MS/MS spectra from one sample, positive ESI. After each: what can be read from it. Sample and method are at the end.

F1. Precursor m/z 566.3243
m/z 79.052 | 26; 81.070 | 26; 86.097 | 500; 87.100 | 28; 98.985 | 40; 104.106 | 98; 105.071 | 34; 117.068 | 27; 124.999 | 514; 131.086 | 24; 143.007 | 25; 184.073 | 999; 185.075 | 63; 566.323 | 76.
Level 3: related to LPC 22:6, with -H2 (-2.0157 Da). Likely C30H48NO7P, observed as [M+H]+. Treat the relationship as a lead only. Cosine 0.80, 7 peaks. tR 168 s.

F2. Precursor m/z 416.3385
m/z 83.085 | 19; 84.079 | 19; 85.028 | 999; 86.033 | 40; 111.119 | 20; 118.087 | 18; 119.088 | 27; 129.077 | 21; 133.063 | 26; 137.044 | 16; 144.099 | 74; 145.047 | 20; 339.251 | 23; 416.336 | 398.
Ion formula C23H46NO5+; adduct and structure open. Class: Fatty Acyls. Estimated probability 0.99. tR 176 s.

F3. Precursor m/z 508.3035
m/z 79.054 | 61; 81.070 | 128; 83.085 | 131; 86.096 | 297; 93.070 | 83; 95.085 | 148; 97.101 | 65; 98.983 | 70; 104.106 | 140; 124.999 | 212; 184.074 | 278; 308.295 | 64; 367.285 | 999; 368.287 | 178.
Ion formula C24H47NO8P+; adduct and structure open. Class: Glycerophospholipids. Estimated probability 0.98. tR 190 s.

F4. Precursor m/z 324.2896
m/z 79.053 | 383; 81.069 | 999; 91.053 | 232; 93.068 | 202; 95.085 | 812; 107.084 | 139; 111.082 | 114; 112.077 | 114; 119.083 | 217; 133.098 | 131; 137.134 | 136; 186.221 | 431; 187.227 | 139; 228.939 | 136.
Ion formula C20H38NO2+; adduct and structure open. Estimated probability 1.00. tR 202 s.

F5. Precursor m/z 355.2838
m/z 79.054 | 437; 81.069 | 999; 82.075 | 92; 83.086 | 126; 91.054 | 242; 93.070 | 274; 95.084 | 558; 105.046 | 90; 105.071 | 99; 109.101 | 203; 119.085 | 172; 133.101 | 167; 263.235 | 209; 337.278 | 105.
[M+H]+ of C21H38O4. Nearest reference: MG 18:2; the fit is partial. Double-bond position and branching are not determined. Belongs to monoacylglycerol. tR 212 s.

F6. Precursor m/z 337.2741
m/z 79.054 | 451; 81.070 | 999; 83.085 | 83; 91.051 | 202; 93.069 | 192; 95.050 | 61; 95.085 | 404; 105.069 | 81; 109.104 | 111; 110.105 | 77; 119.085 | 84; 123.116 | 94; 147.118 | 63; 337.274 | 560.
Ion formula C21H37O3+; adduct and structure open. Estimated probability 0.97. tR 213 s.

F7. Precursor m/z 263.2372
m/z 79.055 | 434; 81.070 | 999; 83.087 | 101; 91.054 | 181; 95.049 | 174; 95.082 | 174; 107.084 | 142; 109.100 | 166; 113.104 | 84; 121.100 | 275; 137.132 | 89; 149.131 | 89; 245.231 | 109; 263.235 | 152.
Ion formula C18H31O+; adduct and structure open. Estimated probability 1.00. tR 213 s.

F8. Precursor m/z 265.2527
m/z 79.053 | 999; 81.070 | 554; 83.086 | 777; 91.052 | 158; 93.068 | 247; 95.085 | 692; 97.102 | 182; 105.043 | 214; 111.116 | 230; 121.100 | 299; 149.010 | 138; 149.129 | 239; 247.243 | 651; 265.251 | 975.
Ion formula C18H33O+; adduct and structure open. May be an in-source fragment. Estimated probability 1.00. tR 231 s.

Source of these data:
Organism: Mus musculus
Acquired on: maXis
Preparation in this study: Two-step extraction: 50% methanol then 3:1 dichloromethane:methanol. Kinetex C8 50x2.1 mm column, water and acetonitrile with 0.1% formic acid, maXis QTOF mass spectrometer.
Material: heart tissue
Health: uninfected control
Study: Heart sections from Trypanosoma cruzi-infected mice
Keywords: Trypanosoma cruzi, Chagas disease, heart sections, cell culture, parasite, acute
